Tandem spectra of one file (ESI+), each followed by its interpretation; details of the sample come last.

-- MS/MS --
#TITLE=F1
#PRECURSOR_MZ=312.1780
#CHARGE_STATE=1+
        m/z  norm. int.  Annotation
    60.0564         108
    70.0658         182    C4H8N+
    84.0814         142   C5H10N+
    84.9603          43
    90.9772         142
   110.0717         737   C5H8N3+
   112.0873         129  C5H10N3+
   115.0870          35
   116.0710          50 C5H10NO2+
   129.1025          37
   138.0664          52  C6H8N3O+
   140.0820          93 C6H10N3O+
   155.0929          74 C6H11N4O+
   156.0770         184 C6H10N3O2+
   157.1086          98 C6H13N4O+
   158.0926         105 C6H12N3O2+
   175.1192         999 C6H15N4O2+
   176.1225          54
   180.0882          50 C7H10N5O+
   187.0756          35
   216.9508          77
   217.9101          49
   234.1351          36
   234.9613          68
   235.1191          73 C11H15N4O2+ (loss of CH7N3O)
   249.1460          34
   252.1457          53 C11H18N5O2+ (loss of CH4N2O)
   262.8735          30
   265.1367         244
   267.1336         149 C11H17N5O3+•
   277.1410         126 C12H17N6O2+ (loss of H2O + NH3)
   278.1249          59
   287.1757          42
   294.1675         117 C12H20N7O2+ (loss of H2O)
   295.1515         100 C12H19N6O3+ (loss of NH3)
   312.1780         630 precursor
ID: C12H22N7O3+; most likely C12H21N7O3 as [M+H]+. No structure assigned. Class: Carboxylic acids and derivatives. Observed at 1.3 min.

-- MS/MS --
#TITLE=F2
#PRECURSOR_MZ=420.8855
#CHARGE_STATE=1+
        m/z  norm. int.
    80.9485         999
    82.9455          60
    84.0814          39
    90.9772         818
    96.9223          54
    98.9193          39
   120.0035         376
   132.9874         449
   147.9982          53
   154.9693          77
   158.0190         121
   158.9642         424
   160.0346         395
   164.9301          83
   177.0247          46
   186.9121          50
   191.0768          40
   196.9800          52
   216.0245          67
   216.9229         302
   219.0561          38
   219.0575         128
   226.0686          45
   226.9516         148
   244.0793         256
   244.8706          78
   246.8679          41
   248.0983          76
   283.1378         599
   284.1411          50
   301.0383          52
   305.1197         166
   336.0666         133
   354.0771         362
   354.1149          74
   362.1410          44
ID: Not annotated. Observed at 1.4 min.

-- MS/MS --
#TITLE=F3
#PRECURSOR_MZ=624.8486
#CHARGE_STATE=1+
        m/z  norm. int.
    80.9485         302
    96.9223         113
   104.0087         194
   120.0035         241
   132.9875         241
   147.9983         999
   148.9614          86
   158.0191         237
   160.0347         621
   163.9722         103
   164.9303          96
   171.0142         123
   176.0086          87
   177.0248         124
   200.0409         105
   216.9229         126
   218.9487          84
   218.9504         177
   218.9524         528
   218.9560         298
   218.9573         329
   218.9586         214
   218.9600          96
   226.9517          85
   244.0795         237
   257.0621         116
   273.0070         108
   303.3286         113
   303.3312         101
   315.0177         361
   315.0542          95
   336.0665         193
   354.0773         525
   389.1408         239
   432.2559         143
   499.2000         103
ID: Not annotated. Observed at 1.4 min.

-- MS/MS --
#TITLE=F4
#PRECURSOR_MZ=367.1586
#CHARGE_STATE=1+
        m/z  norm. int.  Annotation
   110.0717         100   C5H8N3+
   128.0320         167 C3H7NNaO3+
   138.0551          71  C7H8NO2+
   151.0479         190 C5H8N2NaO2+
   151.0843          21
   156.0769          57 C6H10N3O2+
   253.0932          33
   262.1163         999 C11H17N3NaO3+
   263.1197         110
   280.1269          63 C11H19N3NaO4+ (loss of C3H5NO2)
   305.1585          24
   349.1483          53 C14H22N4NaO5+ (loss of H2O)
   350.0959          21
   367.1589         425 precursor
ID: C14H24N4NaO6+; most likely C14H24N4O6 as [M+Na]+. No structure assigned. Observed at 1.5 min.
Possible structures for C14H24N4O6 [M+Na]+ (probability): NCCCCC(NC(=O)C1CCC(=O)N1)C(=O)NC(CO)C(=O)O, p=44%; none of these, p=56%

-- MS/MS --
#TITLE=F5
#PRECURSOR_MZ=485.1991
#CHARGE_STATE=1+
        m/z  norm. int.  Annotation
    70.0658          39
    72.0815         121   C4H10N+
    74.0971         186   C4H12N+
    84.0814          54   C5H10N+
   110.0717         999   C5H8N3+
   111.0750          49
   129.0184          46   C5H5O4+
   129.1024          61 C6H13N2O+
   156.0769         564 C6H10N3O2+
   169.0110          28
   209.0922          49 C10H13N2O3+
   236.0668          26
   241.0755          27
   248.1314          33
   253.0932         114
   259.0861          89
   268.1405         193
   270.0697          84 C5H12N5O8+
   271.1038         157
   286.1511         431
   294.1370          41
   303.3297          41
   311.1509          31
   312.1474         100 C16H18N5O2+
   318.1198          65
   336.1303         105
   346.1146          32
   352.1117          35
   364.1252         150 C15H18N5O6+
   370.1224          47
   382.1358          30
   386.1307          89 C14H20N5O8+ (loss of C5H9NO)
   395.1540          45 C12H23N6O9+ (loss of C7H6)
   467.1345          34
   467.1389          44
   485.1991          30 precursor
ID: C19H29N6O9+; most likely C19H28N6O9 as [M+H]+. No structure assigned. Observed at 1.6 min.

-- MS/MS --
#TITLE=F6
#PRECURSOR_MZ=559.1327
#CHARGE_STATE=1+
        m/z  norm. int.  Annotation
    70.0294          56   C3H4NO+
    84.0450         999   C4H6NO+
    87.0558          42  C3H7N2O+
    88.0399         165  C3H6NO2+
   128.0516          68  C6H7FNO+
   129.1024          74 C6H13N2O+
   134.0450         362  C4H8NO4+
   139.0503          53 C6H7N2O2+
   181.0608         300 C8H9N2O3+
   198.0874          97 C8H12N3O3+
   206.0732          47 C10H9FN3O+
   209.0558         164
   213.0507          56
   224.0838          45 C10H11FN3O2+
   226.0823         496 C9H12N3O4+
   227.0663          76
   231.0613          57
   244.1657          98
   245.0768          42
   248.0878          35
   252.0787          43 C11H11FN3O3+
   252.0979         288 C11H14N3O4+
   278.0772          90 C12H12N3O5+
   296.0878          49
   303.0895          66
   320.1038          66 C18H14N3O3+
   321.1001         280
   322.0841          65
   324.0826         656
   325.0860          72
   341.1093          47
   342.0933         107
   349.0950          96
   366.1093          51 C19H16N3O5+
   367.1056         295
   368.0897          47
ID: Level 4: C22H19FN8O9 | [M+H]+. Observed at 1.7 min.

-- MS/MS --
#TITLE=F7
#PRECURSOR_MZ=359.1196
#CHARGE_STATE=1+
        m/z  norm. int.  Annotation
    70.0294          49   C3H4NO+
    70.0658          80    C4H8N+
    84.0450         999   C4H6NO+
    84.0814         138   C5H10N+
    85.0484          37
    87.0559         172  C3H7N2O+
    88.0399         121  C3H6NO2+
   110.0717          46   C5H8N3+
   116.0346          56  C4H6NO3+
   129.0185          34
   129.0661          26
   129.1025         495 C6H13N2O+
   130.0218          25
   130.1058          25
   134.0450         236  C4H8NO4+
   139.0504          55 C6H7N2O2+
   150.0188          30
   155.0817          32
   173.0254          23
   181.0609         271 C8H9N2O3+
   185.0559          32
   198.0875          41 C8H12N3O3+
   209.0559          93 C9H9N2O4+
   213.0508          32
   222.1239          46 C11H16N3O2+
   226.0824         150 C9H12N3O4+
   226.1188          34
   227.0664          24
   231.0614          50 C8H11N2O6+
   240.1344         108 C11H18N3O3+
   252.0981         166 C11H14N3O4+
   258.1451          25
   278.0774          42 C12H12N3O5+ (loss of CH7NO3)
   296.0878          24
   324.0828         120 C13H14N3O7+ (loss of H2O + NH3)
   325.0861          23
ID: C13H19N4O8+; most likely C13H18N4O8 as [M+H]+. No structure assigned. Class: Peptidomimetics. Observed at 1.7 min.
Possible structures for C13H18N4O8 [M+H]+ (probability): NC(=O)CC(NC(=O)C1CCC(=O)N1)C(=O)NC(CC(=O)O)C(=O)O (in silico), p=21%; none of these, p=79%

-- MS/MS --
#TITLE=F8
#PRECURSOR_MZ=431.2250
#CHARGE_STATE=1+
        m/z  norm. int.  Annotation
    70.0658         112    C4H8N+
    84.0450         344   C4H6NO+
    84.0814          49   C5H10N+
    86.0970         999   C5H12N+
    87.0559          79  C3H7N2O+
    88.0399          42  C3H6NO2+
    91.0579          53
   101.0714         198  C4H9N2O+
   129.1025          43 C6H13N2O+
   132.0770          50 C4H10N3O2+
   133.0610          64 C4H9N2O3+
   169.0109          61
   181.0609          47 C8H9N2O3+
   182.9770          54
   183.1130          54 C9H15N2O2+
   184.9737          38
   186.0875         314 C7H12N3O3+
   187.0715         364 C7H11N2O4+
   204.0981         139 C7H14N3O4+
   205.0821          47 C7H13N2O5+
   211.1079          54 C10H15N2O3+
   217.9996          62
   223.0082          44
   224.0081          44
   225.0051          40
   226.0824         159 C9H12N3O4+
   228.1344          89 C10H18N3O3+
   242.0773          50 C9H12N3O5+
   243.1090         128 C9H15N4O4+
   244.0930         119 C9H14N3O5+
   256.9725          38
   266.0773          55
   283.1039          69 C11H15N4O5+
   284.0878          62 C11H14N3O6+
   301.1144          57 C11H17N4O6+
   324.0828          48
ID: C17H31N6O7+; most likely C17H30N6O7 as [M+H]+. No structure assigned. Observed at 1.8 min.

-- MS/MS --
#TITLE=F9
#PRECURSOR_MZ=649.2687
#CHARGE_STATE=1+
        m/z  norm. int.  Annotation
    70.0658         422    C4H8N+
   110.0717          26
   115.0506          30
   127.0868          43 C6H11N2O+
   133.0609         118 C4H9N2O3+
   155.0816         196 C7H11N2O2+
   172.0718          57 C6H10N3O3+
   176.0820          21
   190.0824          75 C6H12N3O4+
   212.1031         226 C9H14N3O3+
   221.1035         193
   229.0933         115
   241.1296          25
   247.1038          83 C8H15N4O5+
   249.0983         430
   250.1017          31
   263.1140          50
   269.1245         181
   281.1245          21
   286.1147          49
   304.1252         151
   326.1460          92
   346.1511          40
   383.1674          56
   401.1780         999
   402.1814         101
   403.1725          73
   460.1940          50
   517.2156          27
   649.2689         190 precursor
ID: C26H37N10O10+; most likely C26H36N10O10 as [M+H]+. No structure assigned. Observed at 1.9 min.
Possible structures for C26H36N10O10 [M+H]+ (probability): O=C(O)CNC(=O)CNC(=O)CNC(=O)CNC(=O)CNC(=O)C1CCCN1C(=O)C(Cc1cnc[nH]1)NC(=O)C1CCC(=O)N1 (in silico), p=14%; none of these, p=86%

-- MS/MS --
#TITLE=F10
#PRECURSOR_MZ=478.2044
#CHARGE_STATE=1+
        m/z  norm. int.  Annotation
    70.0658         649    C4H8N+
   110.0717          59   C5H8N3+
   155.0816         182 C7H11N2O2+
   166.0613          34
   176.0820          40 C9H10N3O+
   204.0770          23
   221.1035         349
   222.1068          25
   230.1137         999 C9H16N3O4+
   231.1170          65
   249.0983         400
   250.1017          29
   263.1140          29
   346.1511          21
   478.2047          87 precursor
ID: Composition C20H28N7O7+; not identified further. Class: Polypeptides. Observed at 1.9 min.

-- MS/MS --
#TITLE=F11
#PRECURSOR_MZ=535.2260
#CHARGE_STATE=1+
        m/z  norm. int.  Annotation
    70.0658         748    C4H8N+
   110.0716          44   C5H8N3+
   127.0868          36
   155.0816         420 C7H11N2O2+
   156.0849          21
   166.0613          25
   176.0820          28
   190.0823          92 C6H12N3O4+
   212.1030          87 C9H14N3O3+
   219.0705          26
   221.1034         259
   249.0983         355
   250.1016          22
   263.1139          25
   287.1350         999
   288.1383          73
   346.1510          30
   403.1725          40 C18H23N6O5+
   535.2261         101 precursor
ID: C22H31N8O8+; most likely C22H30N8O8 as [M+H]+. No structure assigned. Observed at 1.9 min.
Possible structures for C22H30N8O8 [M+H]+ (probability): O=C(O)CNC(=O)CNC(=O)CNC(=O)C1CCCN1C(=O)C(Cc1cnc[nH]1)NC(=O)C1CCC(=O)N1 (in silico), p=12%; none of these, p=88%

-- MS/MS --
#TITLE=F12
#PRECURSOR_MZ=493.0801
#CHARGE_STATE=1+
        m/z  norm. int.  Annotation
    69.0342          28
    87.0446          46   C4H7O2+
   127.0392          18
   129.0184          46   C5H5O4+
   145.0472          27
   154.9952          33 C4H4NaO5+
   157.0133          24
   169.0109          32 C5H6NaO5+
   169.0472         161 C6H10NaO4+
   211.0578          55 C8H12NaO5+
   215.0163         271 C6H8NaO7+
   216.0198          20
   219.0805          28
   219.0824          23
   229.0684          67 C8H14NaO6+
   239.0527          81 C9H12NaO6+
   243.0500          27
   283.0425          33 C10H12NaO8+
   301.0531          99 C10H14NaO9+
   313.0894          40 C12H18NaO8+
   319.0636         804 C10H16NaO10+
   320.0670          95
   343.0636          41 C12H16NaO10+
   385.0742          19
   389.0691          56 C13H18NaO12+
   403.0848         338 C14H20NaO12+ (loss of C2H2O4)
   404.0881          51
   413.0690          28
   431.0796          57 C15H20NaO13+ (loss of CH2O3)
   433.0590          83 C14H18NaO14+ (loss of C2H4O2)
   447.0745          41 C15H20NaO14+ (loss of CH2O2)
   457.0589          39
   475.0696         108 C16H20NaO15+ (loss of H2O)
   476.0727          18
   493.0801         999 precursor
ID: C16H22NaO16+; most likely C16H22O16 as [M+Na]+. No structure assigned. Observed at 2.2 min.
Possible structures for C16H22O16 [M+Na]+ (probability): O=C(O)CC(O)(CC(=O)OCC(O)C(O)COC(=O)CC(O)(CC(=O)O)C(=O)O)C(=O)O (in silico), p=18%; O=C(O)CC(O)(CC(=O)OCC(O)C(CO)OC(=O)CC(O)(CC(=O)O)C(=O)O)C(=O)O (in silico), p=3%; none of these, p=79%

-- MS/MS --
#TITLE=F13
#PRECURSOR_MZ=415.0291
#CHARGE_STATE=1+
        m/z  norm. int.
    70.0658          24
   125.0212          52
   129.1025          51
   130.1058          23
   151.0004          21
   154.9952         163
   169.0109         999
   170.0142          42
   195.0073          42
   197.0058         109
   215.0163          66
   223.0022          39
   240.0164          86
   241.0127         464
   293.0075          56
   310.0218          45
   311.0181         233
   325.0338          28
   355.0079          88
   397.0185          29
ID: Not annotated. Observed at 2.2 min.

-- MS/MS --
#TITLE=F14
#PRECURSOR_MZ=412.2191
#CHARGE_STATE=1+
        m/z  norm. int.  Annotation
    70.0658          39
    84.0450          22
    84.0814         123   C5H10N+
   116.0709         149 C5H10NO2+
   129.1024         999 C6H13N2O+
   130.1058          41
   169.0108          27
   186.1238          83 C8H16N3O2+
   297.1558          39
   315.1662          37
   412.2191         131 precursor
ID: C18H30N5O6+; most likely C18H29N5O6 as [M+H]+. No structure assigned. Observed at 2.2 min.
Possible structures for C18H29N5O6 [M+H]+ (probability): NCCCCC(NC(=O)CNC(=O)C1CCC(=O)N1)C(=O)N1CCCC1C(=O)O (in silico), p=14%; none of these, p=86%

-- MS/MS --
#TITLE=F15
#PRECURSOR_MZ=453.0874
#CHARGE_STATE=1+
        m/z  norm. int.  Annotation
    68.9978          21
    69.0341         860    C4H5O+
    70.0375          38
    87.0446         621   C4H7O2+
    88.0479          26
   105.0550          88   C4H9O3+
   111.0080         115   C5H3O3+
   115.0393         171   C5H7O3+
   129.0184         999   C5H5O4+
   130.0217          51
   139.0027         168
   147.0289         166   C5H7O5+
   155.0339         204   C7H7O4+
   157.0132         270   C6H5O5+
   175.0238          31
   197.0445         176   C9H9O5+
   199.0602          27
   215.0550         347  C9H11O6+
   216.0585          36
   225.0394          63  C10H9O6+
   233.0656          62  C9H13O7+
   243.0500         379 C10H11O7+
   244.0533          42
   261.0605         219 C10H13O8+
   262.0639          25
ID: C16H21O15+; most likely C16H20O15 as [M+H]+. No structure assigned. Observed at 2.3 min.

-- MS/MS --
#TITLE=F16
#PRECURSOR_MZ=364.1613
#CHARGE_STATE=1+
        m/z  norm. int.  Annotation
    70.0658          64 C4H8N+ pyrrolinium (proline/pyrrolidine immonium)
   110.0716         199 C5H8N3+ histidine immonium
   116.0709         197 C5H10NO2+
   166.0612          80 C7H8N3O2+
   176.0819         151 C9H10N3O+
   204.0768          82 C10H10N3O2+
   221.1033         999 C10H13N4O2+
   222.1067         114
   249.0982         760 C11H13N4O3+
   250.1015         107
   267.1087          90 C11H15N4O4+ (loss of C5H7NO)
   364.1614          67 precursor
ID: Neutral formula C16H21N5O5 ([M+H]+); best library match Pglu-his-pro, SMILES O=C1CCC(C(=O)NC(Cc2cnc[nH]2)C(=O)N2CCCC2C(=O)O)N1. Observed at 2.3 min.

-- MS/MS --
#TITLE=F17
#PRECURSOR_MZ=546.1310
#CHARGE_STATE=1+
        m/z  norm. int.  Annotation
    74.0971         911   C4H12N+
    75.1005         140
    85.0290         109   C4H5O2+
    97.0289         137   C5H5O2+
   109.0288          91   C6H5O2+
   127.0392         331   C6H7O3+
   129.0185         190   C5H5O4+
   145.0496         162   C6H9O4+
   147.0289         109   C5H7O5+
   217.9306          84
   217.9326         283
   217.9623          80
   217.9635         160
   217.9648         152
   273.0607          85 C11H13O8+
   301.0555          82 C12H13O9+
   303.3294         111
   319.0661          81 C12H15O10+
   370.0870          84
   371.0831         754 C12H19O13+
   372.0865          79
   389.0936          80 C12H21O14+
   399.0779         411 C13H19O14+
   417.0885         422 C13H21O15+
   435.0991         720 C13H23O16+
   436.1025         106
   464.1046         157 C17H22NO14+ (loss of CH6O4)
   465.0885         119 C17H21O15+ (loss of CH7NO3)
   482.1153         559 C17H24NO15+ (loss of CH2O2 + H2O)
   483.1190          87
   509.1141          91
   510.1101         999 C18H24NO16+ (loss of 2 H2O)
   511.0944         248 C18H23O17+ (loss of H2O + NH3)
   511.1142          93
   528.1206         311 C18H26NO17+ (loss of H2O)
   529.1240          74
ID: Level 4: C18H28NO18+. Observed at 2.4 min.

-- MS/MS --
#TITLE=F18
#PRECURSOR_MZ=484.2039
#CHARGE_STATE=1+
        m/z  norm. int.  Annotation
    70.0658         719    C4H8N+
    71.0691          20
    84.0450          93   C4H6NO+
   129.0660         116 C5H9N2O2+
   148.0605          33
   195.0766          26
   212.1031          40 C9H14N3O3+
   227.1027          30
   240.0980          50 C10H14N3O4+
   245.1132         999 C10H17N2O5+
   246.1166          83
   292.1292          25
ID: Composition C20H30N5O9+; not identified further. Observed at 2.5 min.

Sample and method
Organism or sample type: Vipera
Instrument: Q Exactive HF
Study design: Top-down proteomics of venoms from twelve Turkish viper species. Each venom was analysed native and after reduction with TCEP to characterise venom proteoforms including disulfide-bonded ones.
Preparation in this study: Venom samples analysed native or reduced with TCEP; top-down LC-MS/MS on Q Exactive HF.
Treatment: native (not reduced)
Material: venom
Project: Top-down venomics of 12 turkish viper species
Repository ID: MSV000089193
